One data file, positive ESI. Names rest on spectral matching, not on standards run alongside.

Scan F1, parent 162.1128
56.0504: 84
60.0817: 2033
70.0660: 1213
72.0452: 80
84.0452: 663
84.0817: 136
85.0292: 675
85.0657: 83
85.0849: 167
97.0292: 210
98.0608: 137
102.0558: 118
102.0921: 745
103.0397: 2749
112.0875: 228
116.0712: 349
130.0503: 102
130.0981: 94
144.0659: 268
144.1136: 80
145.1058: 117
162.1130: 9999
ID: Ion formula C7H16NO3+; adduct and structure open. Confidence 1.00. Retention time: 39 s.
Peaks: 60.0817 C3H10N+; 70.0660 C4H8N+; 84.0452 C4H6NO+; 84.0817 C5H10N+; 85.0292 C4H5O2+; 98.0608 C5H8NO+; 102.0558 C4H8NO2+; 102.0921 C5H12NO+; 103.0397 C4H7O3+; 116.0712 C5H10NO2+; 162.1130 C7H16NO3+ precursor

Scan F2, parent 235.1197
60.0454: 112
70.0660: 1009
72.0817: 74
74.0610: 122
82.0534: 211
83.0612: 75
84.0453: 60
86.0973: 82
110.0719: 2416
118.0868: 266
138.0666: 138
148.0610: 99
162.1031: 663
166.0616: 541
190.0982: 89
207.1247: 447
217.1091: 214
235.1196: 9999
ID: C11H14N4O2, seen as [M+H]+. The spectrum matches Cyclo(his-pro), O=C1NC(Cc2cnc[nH]2)C(=O)N2CCCC12 (MSI level 2). Belongs to Organic acids and derivatives / Carboxylic acids and derivatives. Retention time: 40 s.
Peaks: 70.0660 C4H8N+; 110.0719 C5H8N3+; 138.0666 C6H8N3O+; 162.1031 C9H12N3+; 166.0616 C7H8N3O2+; 190.0982 C10H12N3O+; 207.1247 C10H15N4O+; 217.1091 C11H13N4O+; 235.1196 C11H15N4O2+ precursor

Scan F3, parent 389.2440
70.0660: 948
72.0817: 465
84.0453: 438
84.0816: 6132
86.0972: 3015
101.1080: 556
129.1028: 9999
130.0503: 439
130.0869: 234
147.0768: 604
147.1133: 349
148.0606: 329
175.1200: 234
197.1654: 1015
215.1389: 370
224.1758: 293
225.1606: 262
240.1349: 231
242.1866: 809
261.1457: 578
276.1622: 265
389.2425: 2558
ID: Formula only (level 4): C22H32N2O4, [M+H]+. Retention time: 41 s.
Peaks: 70.0660 C4H8N+; 72.0817 C4H10N+; 84.0453 C4H6NO+; 84.0816 C5H10N+; 86.0972 C5H12N+; 101.1080 C5H13N2+; 129.1028 C6H13N2O+; 130.0503 C5H8NO3+; 147.0768 C5H11N2O3+; 197.1654 C11H21N2O+; 389.2425 C22H33N2O4+ precursor

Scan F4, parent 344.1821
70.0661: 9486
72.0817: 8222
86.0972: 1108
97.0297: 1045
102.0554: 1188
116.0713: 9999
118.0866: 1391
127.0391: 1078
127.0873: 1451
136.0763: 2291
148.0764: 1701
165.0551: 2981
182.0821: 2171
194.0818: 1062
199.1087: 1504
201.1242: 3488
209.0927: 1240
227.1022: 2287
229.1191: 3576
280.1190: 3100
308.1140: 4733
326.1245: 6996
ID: C15H26N3O6+; most likely C15H25N3O6 as [M+H]+. No structure assigned. Class: Carboxylic acids and derivatives. Confidence 0.91. Retention time: 42 s.
Peaks: 70.0661 C4H8N+; 72.0817 C4H10N+; 86.0972 C5H12N+; 97.0297 C5H5O2+; 102.0554 C4H8NO2+; 116.0713 C5H10NO2+; 118.0866 C5H12NO2+; 127.0391 C6H7O3+; 127.0873 C6H11N2O+; 136.0763 C8H10NO+; 148.0764 C9H10NO+; 165.0551 C9H9O3+; 182.0821 C9H12NO3+; 194.0818 C10H12NO3+; 199.1087 C9H15N2O3+; 201.1242 C9H17N2O3+; 209.0927 C10H13N2O3+; 229.1191 C10H17N2O4+; 280.1190 C14H18NO5+

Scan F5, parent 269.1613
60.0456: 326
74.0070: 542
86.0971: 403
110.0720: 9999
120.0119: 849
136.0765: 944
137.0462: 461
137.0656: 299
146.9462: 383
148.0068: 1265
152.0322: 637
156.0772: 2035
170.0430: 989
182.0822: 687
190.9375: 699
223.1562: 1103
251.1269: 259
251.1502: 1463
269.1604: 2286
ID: C12H21N4O3+; most likely C12H20N4O3 as [M+H]+. No structure assigned. Class: Carboxylic acids and derivatives. Confidence 0.97. Retention time: 43 s.
Peaks: 86.0971 C5H12N+; 110.0720 C5H8N3+; 136.0765 C8H10NO+; 137.0462 C5H5N4O+; 156.0772 C6H10N3O2+; 182.0822 C9H12NO3+; 223.1562 C11H19N4O+; 269.1604 C12H21N4O3+ precursor
Possible structures for C12H20N4O3 [M+H]+ (probability): Histidinyl-Leucine, CC(C)CC(NC(=O)C(N)Cc1c[nH]cn1)C(=O)O 0.31; Histidinyl-Isoleucine, CCC(C)C(NC(=O)C(N)Cc1c[nH]cn1)C(=O)O 0.14; not listed 0.55

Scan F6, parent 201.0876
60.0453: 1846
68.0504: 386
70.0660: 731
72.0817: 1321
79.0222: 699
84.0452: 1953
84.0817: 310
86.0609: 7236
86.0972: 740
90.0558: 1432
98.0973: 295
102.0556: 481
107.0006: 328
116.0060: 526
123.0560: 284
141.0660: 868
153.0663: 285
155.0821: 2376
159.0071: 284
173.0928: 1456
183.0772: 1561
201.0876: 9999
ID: C8H13N2O4+; most likely C8H12N2O4 as [M+H]+. No structure assigned. Class: Carboxylic acids and derivatives. Confidence 0.84. Retention time: 51 s.
Peaks: 60.0453 C2H6NO+; 68.0504 C4H6N+; 70.0660 C4H8N+; 72.0817 C4H10N+; 84.0452 C4H6NO+; 84.0817 C5H10N+; 86.0609 C4H8NO+; 86.0972 C5H12N+; 90.0558 C3H8NO2+; 98.0973 C6H12N+; 102.0556 C4H8NO2+; 141.0660 C6H9N2O2+; 155.0821 C7H11N2O2+; 173.0928 C7H13N2O3+; 183.0772 C8H11N2O3+; 201.0876 C8H13N2O4+ precursor
Possible structures (probability): O=C1C(CO)N=C(O)C2CC(O)CN12 as [M+H]+ 0.27; 1-acetyl-3-(hydroxymethyl)-6-methylpiperazine-2,5-dione, CC(=O)N1C(=O)C(CO)NC(=O)C1C as [M+H]+ 0.04; Serinyl-Hydroxyproline, NC(CO)C(=O)N1CC(O)CC1C(=O)O as [M+H-H2O]+ 0.04; Hydroxyprolyl-Serine, O=C(O)C(CO)NC(=O)C1CC(O)CN1 as [M+H-H2O]+ 0.03; not listed 0.62

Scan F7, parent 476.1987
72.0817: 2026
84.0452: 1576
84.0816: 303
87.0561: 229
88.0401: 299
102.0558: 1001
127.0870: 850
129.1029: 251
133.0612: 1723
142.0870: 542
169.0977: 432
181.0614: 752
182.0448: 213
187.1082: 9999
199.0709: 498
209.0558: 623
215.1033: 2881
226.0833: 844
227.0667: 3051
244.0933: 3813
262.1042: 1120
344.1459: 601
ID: C18H30N5O10+; most likely C18H29N5O10 as [M+H]+. No structure assigned. Class: Polypeptides. Confidence 0.98. Retention time: 52 s.
Peaks: 72.0817 C4H10N+; 84.0452 C4H6NO+; 102.0558 C4H8NO2+; 127.0870 C6H11N2O+; 133.0612 C4H9N2O3+; 142.0870 C7H12NO2+; 169.0977 C8H13N2O2+; 181.0614 C8H9N2O3+; 187.1082 C8H15N2O3+; 209.0558 C9H9N2O4+; 215.1033 C9H15N2O4+; 226.0833 C9H12N3O4+; 227.0667 C9H11N2O5+; 244.0933 C9H14N3O5+; 262.1042 C9H16N3O6+; 344.1459 C14H22N3O7+
Possible structures for C18H29N5O10 [M+H]+ (probability): CC(C)C(NC(=O)C(N)CC(=O)O)C(=O)NC(CCC(=O)O)C(=O)NC(CC(N)=O)C(=O)O (in silico) 0.20; not listed 0.80

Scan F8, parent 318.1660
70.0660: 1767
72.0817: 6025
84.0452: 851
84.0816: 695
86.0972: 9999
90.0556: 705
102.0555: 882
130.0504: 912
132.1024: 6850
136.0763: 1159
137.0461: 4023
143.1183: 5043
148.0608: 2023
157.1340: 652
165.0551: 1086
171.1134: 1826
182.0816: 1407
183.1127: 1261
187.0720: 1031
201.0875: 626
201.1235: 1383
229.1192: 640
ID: C13H24N3O6+; most likely C13H23N3O6 as [M+H]+. No structure assigned. Confidence 0.98. Retention time: 53 s.
Peaks: 70.0660 C4H8N+; 72.0817 C4H10N+; 84.0452 C4H6NO+; 84.0816 C5H10N+; 86.0972 C5H12N+; 90.0556 C3H8NO2+; 102.0555 C4H8NO2+; 130.0504 C5H8NO3+; 132.1024 C6H14NO2+; 136.0763 C8H10NO+; 143.1183 C7H15N2O+; 148.0608 C5H10NO4+; 157.1340 C8H17N2O+; 165.0551 C9H9O3+; 171.1134 C8H15N2O2+; 182.0816 C9H12NO3+; 183.1127 C9H15N2O2+; 187.0720 C7H11N2O4+; 201.0875 C8H13N2O4+; 201.1235 C9H17N2O3+; 229.1192 C10H17N2O4+

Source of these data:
Organism or sample type: Bifidobacterium longum
Instrument: Q Exactive
Run details: extract: methanol-water 1:1; treatment: chemical mixture added; method: C18 reverse phase, positive ESI, Q Exactive; time: 0 h; strain: ATCC 15697
Project: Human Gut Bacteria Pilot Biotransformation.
